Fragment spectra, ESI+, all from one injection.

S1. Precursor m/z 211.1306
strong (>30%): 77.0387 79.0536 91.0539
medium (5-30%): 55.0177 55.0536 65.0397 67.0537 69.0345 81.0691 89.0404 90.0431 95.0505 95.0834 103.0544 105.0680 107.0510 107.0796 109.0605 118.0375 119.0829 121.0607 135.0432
Likely formula C12H18O3 ([M+H]+, ion C12H19O3+). Confidence 0.91. Observed at 843 s.
Annotated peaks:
  105.0680 C8H9+
  103.0544 C8H7+
  91.0539 C7H7+
  81.0691 C6H9+
  79.0536 C6H7+
  77.0387 C6H5+
  69.0345 C4H5O+
  67.0537 C5H7+
  65.0397 C5H5+
  55.0536 C4H7+
  55.0177 C3H3O+

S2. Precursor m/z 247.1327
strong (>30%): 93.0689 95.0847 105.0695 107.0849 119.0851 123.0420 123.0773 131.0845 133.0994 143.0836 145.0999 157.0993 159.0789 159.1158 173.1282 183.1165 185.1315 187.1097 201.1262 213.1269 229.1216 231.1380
Ion formula C15H19O3+; adduct and structure open. Likely class: Prenol lipids. Confidence 1.00. Observed at 842 s.
Annotated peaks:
  229.1216 C15H17O2+ (loss of H2O)
  201.1262 C14H17O+ (loss of CH2O2)
  187.1097 C13H15O+ (loss of C2H4O2)
  185.1315 C14H17+ (loss of CH2O3)
  183.1165 C14H15+ (loss of CH2O2 + H2O)
  159.1158 C12H15+ (loss of C3H4O3)
  159.0789 C11H11O+ (loss of C4H8O2)
  157.0993 C12H13+ (loss of C3H6O3)
  143.0836 C11H11+
  123.0420 C7H7O2+
  119.0851 C9H11+
  107.0849 C8H11+
  105.0695 C8H9+
  95.0847 C7H11+
  93.0689 C7H9+

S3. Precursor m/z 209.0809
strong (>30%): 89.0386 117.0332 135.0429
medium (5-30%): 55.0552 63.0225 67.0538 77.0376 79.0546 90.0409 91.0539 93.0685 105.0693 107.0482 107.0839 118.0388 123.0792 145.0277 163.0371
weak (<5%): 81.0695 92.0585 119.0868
Tentative: Ethyl caffeate (C11H12O4, [M+H]+), CCOC(=O)C=Cc1ccc(O)c(O)c1, or a close isomer. (Phenylpropanoids and polyketides / Cinnamic acids and derivatives). Observed at 840 s.
Annotated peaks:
  163.0371 C9H7O3+ (loss of C2H6O)
  145.0277 C9H5O2+ (loss of C2H8O2)
  135.0429 C8H7O2+ (loss of C3H6O2)
  117.0332 C8H5O+ (loss of C3H8O3)
  107.0482 C7H7O+
  91.0539 C7H7+
  89.0386 C7H5+
  79.0546 C6H7+
  77.0376 C6H5+

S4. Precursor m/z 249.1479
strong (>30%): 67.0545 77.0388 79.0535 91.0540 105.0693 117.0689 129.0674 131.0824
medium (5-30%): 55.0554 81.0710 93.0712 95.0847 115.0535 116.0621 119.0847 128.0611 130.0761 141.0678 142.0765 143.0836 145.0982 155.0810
Ion formula C15H21O3+; adduct and structure open. Likely class: Prenol lipids. Confidence 1.00. Observed at 849 s.
Annotated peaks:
  143.0836 C11H11+
  119.0847 C9H11+
  117.0689 C9H9+
  115.0535 C9H7+
  105.0693 C8H9+
  95.0847 C7H11+
  91.0540 C7H7+
  81.0710 C6H9+
  79.0535 C6H7+
  77.0388 C6H5+
  67.0545 C5H7+
  55.0554 C4H7+

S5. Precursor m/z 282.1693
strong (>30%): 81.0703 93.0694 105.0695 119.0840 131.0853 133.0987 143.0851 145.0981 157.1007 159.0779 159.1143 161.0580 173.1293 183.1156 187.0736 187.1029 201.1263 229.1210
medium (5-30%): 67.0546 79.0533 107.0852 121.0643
Likely formula C15H20O4 ([M+NH4]+, ion C15H24NO4+). Likely class: Prenol lipids. Confidence 0.96. Observed at 834 s.
Annotated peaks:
  229.1210 C15H17O2+ (loss of 2 H2O + NH3)
  201.1263 C14H17O+ (loss of CH7NO3)
  187.0736 C12H11O2+ (loss of C3H13NO2)
  183.1156 C14H15+ (loss of CH9NO4)
  157.1007 C12H13+
  143.0851 C11H11+
  121.0643 C8H9O+
  119.0840 C9H11+
  107.0852 C8H11+
  105.0695 C8H9+
  93.0694 C7H9+
  81.0703 C6H9+
  79.0533 C6H7+
  67.0546 C5H7+

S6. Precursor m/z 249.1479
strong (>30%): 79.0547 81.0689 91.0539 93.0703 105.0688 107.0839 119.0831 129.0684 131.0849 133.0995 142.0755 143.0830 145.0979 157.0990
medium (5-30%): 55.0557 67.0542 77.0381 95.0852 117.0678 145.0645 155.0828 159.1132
Likely formula C15H20O3 ([M+H]+, ion C15H21O3+). Likely class: Prenol lipids. Confidence 0.93. Observed at 849 s.
Annotated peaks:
  157.0990 C12H13+ (loss of C3H8O3)
  145.0645 C10H9O+
  117.0678 C9H9+
  107.0839 C8H11+
  105.0688 C8H9+
  95.0852 C7H11+
  93.0703 C7H9+
  91.0539 C7H7+
  81.0689 C6H9+
  79.0547 C6H7+
  77.0381 C6H5+
  67.0542 C5H7+

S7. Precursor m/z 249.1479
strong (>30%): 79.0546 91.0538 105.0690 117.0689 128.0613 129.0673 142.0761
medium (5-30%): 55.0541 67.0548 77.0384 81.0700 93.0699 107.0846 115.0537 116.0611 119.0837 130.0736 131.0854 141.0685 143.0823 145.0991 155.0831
Likely formula C15H20O3 ([M+H]+, ion C15H21O3+). Likely class: Prenol lipids. Confidence 0.96. Observed at 838 s.
Annotated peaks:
  119.0837 C9H11+
  117.0689 C9H9+
  115.0537 C9H7+
  107.0846 C8H11+
  105.0690 C8H9+
  93.0699 C7H9+
  91.0538 C7H7+
  81.0700 C6H9+
  79.0546 C6H7+
  77.0384 C6H5+
  67.0548 C5H7+
  55.0541 C4H7+

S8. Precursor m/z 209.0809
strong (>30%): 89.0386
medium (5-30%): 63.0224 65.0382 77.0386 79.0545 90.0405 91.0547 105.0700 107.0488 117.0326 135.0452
Level 3: C11H12O4 | [M+H]+ | Ethyl caffeate or isomer | CCOC(=O)C=Cc1ccc(O)c(O)c1. Compound class: Phenylpropanoids and polyketides / Cinnamic acids and derivatives. Observed at 841 s.
Annotated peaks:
  117.0326 C8H5O+ (loss of C3H8O3)
  107.0488 C7H7O+
  89.0386 C7H5+
  79.0545 C6H7+
  77.0386 C6H5+

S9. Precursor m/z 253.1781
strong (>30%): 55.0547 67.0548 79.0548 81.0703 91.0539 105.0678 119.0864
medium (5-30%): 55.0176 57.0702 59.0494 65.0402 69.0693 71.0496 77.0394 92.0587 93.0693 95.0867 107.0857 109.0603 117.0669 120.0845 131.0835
Likely formula C15H24O3 ([M+H]+, ion C15H25O3+). Confidence 0.92. Observed at 846 s.
Annotated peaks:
  119.0864 C9H11+
  107.0857 C8H11+
  105.0678 C8H9+
  93.0693 C7H9+
  91.0539 C7H7+
  81.0703 C6H9+
  79.0548 C6H7+
  77.0394 C6H5+
  71.0496 C4H7O+
  69.0693 C5H9+
  67.0548 C5H7+
  59.0494 C3H7O+
  57.0702 C4H9+
  55.0547 C4H7+
  55.0176 C3H3O+

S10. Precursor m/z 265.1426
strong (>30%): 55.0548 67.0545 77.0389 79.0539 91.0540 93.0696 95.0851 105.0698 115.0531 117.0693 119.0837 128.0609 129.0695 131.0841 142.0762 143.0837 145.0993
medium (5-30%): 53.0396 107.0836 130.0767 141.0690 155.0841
Likely formula C15H20O4 ([M+H]+, ion C15H21O4+). Likely class: Prenol lipids. Confidence 0.97. Observed at 848 s.
Possible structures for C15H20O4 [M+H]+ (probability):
  28% C=C1C(=O)OCC1CC=C(C)CC1CC(C)C(=O)O1
  72% not listed
Annotated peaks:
  155.0841 C12H11+
  143.0837 C11H11+
  141.0690 C11H9+
  119.0837 C9H11+
  117.0693 C9H9+
  115.0531 C9H7+
  107.0836 C8H11+
  105.0698 C8H9+
  95.0851 C7H11+
  93.0696 C7H9+
  91.0540 C7H7+
  79.0539 C6H7+
  77.0389 C6H5+
  67.0545 C5H7+
  55.0548 C4H7+
  53.0396 C4H5+

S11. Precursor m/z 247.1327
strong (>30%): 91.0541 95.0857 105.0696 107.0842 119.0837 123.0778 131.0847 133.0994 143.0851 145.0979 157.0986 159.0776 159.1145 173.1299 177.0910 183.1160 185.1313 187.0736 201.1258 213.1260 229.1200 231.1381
Ion formula C15H19O3+; adduct and structure open. Likely class: Prenol lipids. Confidence 1.00. Observed at 838 s.
Annotated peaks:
  229.1200 C15H17O2+ (loss of H2O)
  201.1258 C14H17O+ (loss of CH2O2)
  187.0736 C12H11O2+ (loss of C3H8O)
  185.1313 C14H17+ (loss of CH2O3)
  183.1160 C14H15+ (loss of CH2O2 + H2O)
  177.0910 C11H13O2+ (loss of C4H6O)
  159.1145 C12H15+ (loss of C3H4O3)
  143.0851 C11H11+
  119.0837 C9H11+
  107.0842 C8H11+
  105.0696 C8H9+
  95.0857 C7H11+
  91.0541 C7H7+

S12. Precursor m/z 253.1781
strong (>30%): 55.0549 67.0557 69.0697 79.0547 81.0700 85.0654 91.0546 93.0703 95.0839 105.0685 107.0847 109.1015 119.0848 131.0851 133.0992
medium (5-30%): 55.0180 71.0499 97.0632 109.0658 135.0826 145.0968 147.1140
Likely formula C15H24O3 ([M+H]+, ion C15H25O3+). Confidence 0.93. Observed at 846 s.
Annotated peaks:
  119.0848 C9H11+
  109.1015 C8H13+
  109.0658 C7H9O+
  107.0847 C8H11+
  105.0685 C8H9+
  97.0632 C6H9O+
  95.0839 C7H11+
  93.0703 C7H9+
  91.0546 C7H7+
  85.0654 C5H9O+
  81.0700 C6H9+
  79.0547 C6H7+
  71.0499 C4H7O+
  69.0697 C5H9+
  55.0549 C4H7+
  55.0180 C3H3O+

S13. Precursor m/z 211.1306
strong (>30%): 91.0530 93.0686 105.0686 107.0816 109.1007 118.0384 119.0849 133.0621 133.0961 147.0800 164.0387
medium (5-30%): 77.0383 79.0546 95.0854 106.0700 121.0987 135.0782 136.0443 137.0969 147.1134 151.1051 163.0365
Ion formula C12H19O3+; adduct and structure open. Confidence 0.95. Observed at 843 s.
Possible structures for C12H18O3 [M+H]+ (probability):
  12% Jasmonic acid, CCC=CCC1C(=O)CCC1CC(=O)O
  88% not listed
Annotated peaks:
  147.0800 C10H11O+ (loss of C2H8O2)
  137.0969 C9H13O+ (loss of C3H6O2)
  119.0849 C9H11+ (loss of C3H8O3)
  109.1007 C8H13+
  105.0686 C8H9+
  95.0854 C7H11+
  93.0686 C7H9+
  91.0530 C7H7+
  79.0546 C6H7+
  77.0383 C6H5+

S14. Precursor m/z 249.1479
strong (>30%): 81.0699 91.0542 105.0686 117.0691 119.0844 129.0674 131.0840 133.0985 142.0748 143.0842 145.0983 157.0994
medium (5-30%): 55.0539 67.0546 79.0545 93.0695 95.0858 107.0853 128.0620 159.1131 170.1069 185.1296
Likely formula C15H20O3 ([M+H]+, ion C15H21O3+). Likely class: Prenol lipids. Confidence 0.92. Observed at 837 s.
Annotated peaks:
  157.0994 C12H13+ (loss of C3H8O3)
  143.0842 C11H11+
  119.0844 C9H11+
  117.0691 C9H9+
  107.0853 C8H11+
  105.0686 C8H9+
  95.0858 C7H11+
  93.0695 C7H9+
  91.0542 C7H7+
  81.0699 C6H9+
  79.0545 C6H7+
  67.0546 C5H7+
  55.0539 C4H7+

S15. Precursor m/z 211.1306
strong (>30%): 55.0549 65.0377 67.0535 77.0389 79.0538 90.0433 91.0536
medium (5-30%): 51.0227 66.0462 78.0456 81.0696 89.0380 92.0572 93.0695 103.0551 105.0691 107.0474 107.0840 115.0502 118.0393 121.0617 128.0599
Likely formula C12H18O3 ([M+H]+, ion C12H19O3+). Confidence 0.91. Observed at 843 s.
Annotated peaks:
  107.0840 C8H11+
  107.0474 C7H7O+
  105.0691 C8H9+
  103.0551 C8H7+
  93.0695 C7H9+
  91.0536 C7H7+
  89.0380 C7H5+
  81.0696 C6H9+
  79.0538 C6H7+
  77.0389 C6H5+
  67.0535 C5H7+
  65.0377 C5H5+
  55.0549 C4H7+
  51.0227 C4H3+

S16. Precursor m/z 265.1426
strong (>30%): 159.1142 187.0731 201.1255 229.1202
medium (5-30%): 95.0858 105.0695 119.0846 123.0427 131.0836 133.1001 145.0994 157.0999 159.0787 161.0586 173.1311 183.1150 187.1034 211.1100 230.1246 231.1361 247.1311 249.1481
Ion formula C15H21O4+; adduct and structure open. Likely class: Prenol lipids. Confidence 1.00. Observed at 836 s.
Possible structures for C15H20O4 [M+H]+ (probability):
  6% CC1=C2CC3C(C)(O)C4CC4C3(C)CC2(O)OC1=O
  5% Burrodin, C=C1C(=O)OC2CC(C)C3C(O)CC(=O)C3(C)CC12
  5% CC1=C2CC3(C)C(C)CCC4OC43CC2(O)OC1=O
  3% CC1=CCC(O)C2CC3(O)OC(=O)C(C)=C3CC12C
  81% not listed
Annotated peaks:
  247.1311 C15H19O3+ (loss of H2O)
  229.1202 C15H17O2+ (loss of 2 H2O)
  211.1100 C15H15O+ (loss of 3 H2O)
  201.1255 C14H17O+ (loss of CH2O2 + H2O)
  187.0731 C12H11O2+ (loss of C3H10O2)
  183.1150 C14H15+ (loss of CH6O4)
  173.1311 C13H17+ (loss of C2H4O4)
  161.0586 C10H9O2+
  159.0787 C11H11O+
  157.0999 C12H13+
  123.0427 C7H7O2+
  119.0846 C9H11+
  105.0695 C8H9+
  95.0858 C7H11+

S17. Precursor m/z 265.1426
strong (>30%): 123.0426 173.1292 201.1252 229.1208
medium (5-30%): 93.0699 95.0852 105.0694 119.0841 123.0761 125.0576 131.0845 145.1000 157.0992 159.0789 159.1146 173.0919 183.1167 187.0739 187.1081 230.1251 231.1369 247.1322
Ion formula C15H21O4+; adduct and structure open. Likely class: Prenol lipids. Confidence 1.00. Observed at 847 s.
Annotated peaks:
  247.1322 C15H19O3+ (loss of H2O)
  229.1208 C15H17O2+ (loss of 2 H2O)
  201.1252 C14H17O+ (loss of CH2O2 + H2O)
  187.0739 C12H11O2+ (loss of C3H10O2)
  183.1167 C14H15+ (loss of CH6O4)
  159.1146 C12H15+
  159.0789 C11H11O+
  157.0992 C12H13+
  125.0576 C7H9O2+
  123.0426 C7H7O2+
  119.0841 C9H11+
  105.0694 C8H9+
  95.0852 C7H11+
  93.0699 C7H9+

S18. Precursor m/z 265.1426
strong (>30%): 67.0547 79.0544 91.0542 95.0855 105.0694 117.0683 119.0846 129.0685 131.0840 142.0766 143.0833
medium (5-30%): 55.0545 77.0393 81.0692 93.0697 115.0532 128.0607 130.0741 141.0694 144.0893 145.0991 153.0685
Likely formula C15H20O4 ([M+H]+, ion C15H21O4+). Likely class: Prenol lipids. Confidence 0.97. Observed at 837 s.
Possible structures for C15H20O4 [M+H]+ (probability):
  28% C=C1C(=O)OCC1CC=C(C)CC1CC(C)C(=O)O1
  72% not listed
Annotated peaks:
  153.0685 C12H9+
  143.0833 C11H11+
  141.0694 C11H9+
  119.0846 C9H11+
  117.0683 C9H9+
  115.0532 C9H7+
  105.0694 C8H9+
  95.0855 C7H11+
  93.0697 C7H9+
  91.0542 C7H7+
  81.0692 C6H9+
  79.0544 C6H7+
  77.0393 C6H5+
  67.0547 C5H7+
  55.0545 C4H7+

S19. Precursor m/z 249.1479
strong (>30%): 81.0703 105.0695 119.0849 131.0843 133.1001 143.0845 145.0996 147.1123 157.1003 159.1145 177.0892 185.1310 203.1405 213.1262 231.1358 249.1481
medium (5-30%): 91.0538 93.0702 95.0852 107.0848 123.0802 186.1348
Likely formula C15H20O3 ([M+H]+, ion C15H21O3+). Likely class: Prenol lipids. Confidence 0.91. Observed at 837 s.
Annotated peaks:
  249.1481 C15H21O3+ (precursor)
  231.1358 C15H19O2+ (loss of H2O)
  213.1262 C15H17O+ (loss of 2 H2O)
  203.1405 C14H19O+ (loss of CH2O2)
  185.1310 C14H17+ (loss of CH2O2 + H2O)
  177.0892 C11H13O2+ (loss of C4H8O)
  159.1145 C12H15+ (loss of C3H6O3)
  157.1003 C12H13+ (loss of C3H8O3)
  143.0845 C11H11+
  123.0802 C8H11O+
  119.0849 C9H11+
  107.0848 C8H11+
  105.0695 C8H9+
  95.0852 C7H11+
  93.0702 C7H9+
  91.0538 C7H7+
  81.0703 C6H9+

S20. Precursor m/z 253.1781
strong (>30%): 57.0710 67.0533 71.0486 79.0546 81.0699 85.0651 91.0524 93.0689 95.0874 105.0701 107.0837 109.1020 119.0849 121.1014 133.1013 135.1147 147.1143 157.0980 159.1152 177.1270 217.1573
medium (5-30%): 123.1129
Likely formula C15H24O3 ([M+H]+, ion C15H25O3+). Confidence 0.92. Observed at 846 s.
Annotated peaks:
  217.1573 C15H21O+ (loss of 2 H2O)
  177.1270 C12H17O+ (loss of C3H8O2)
  159.1152 C12H15+ (loss of C3H10O3)
  135.1147 C10H15+
  119.0849 C9H11+
  109.1020 C8H13+
  107.0837 C8H11+
  105.0701 C8H9+
  93.0689 C7H9+
  91.0524 C7H7+
  85.0651 C5H9O+
  81.0699 C6H9+
  79.0546 C6H7+
  71.0486 C4H7O+
  67.0533 C5H7+
  57.0710 C4H9+

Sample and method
Source: Sarcandra hainanensis
Acquired on: 6520B Q-TOF LC/MS
Sample: material: plant extract
Study: UPLC-MS/MS data of Sarcandra hainanensis extract
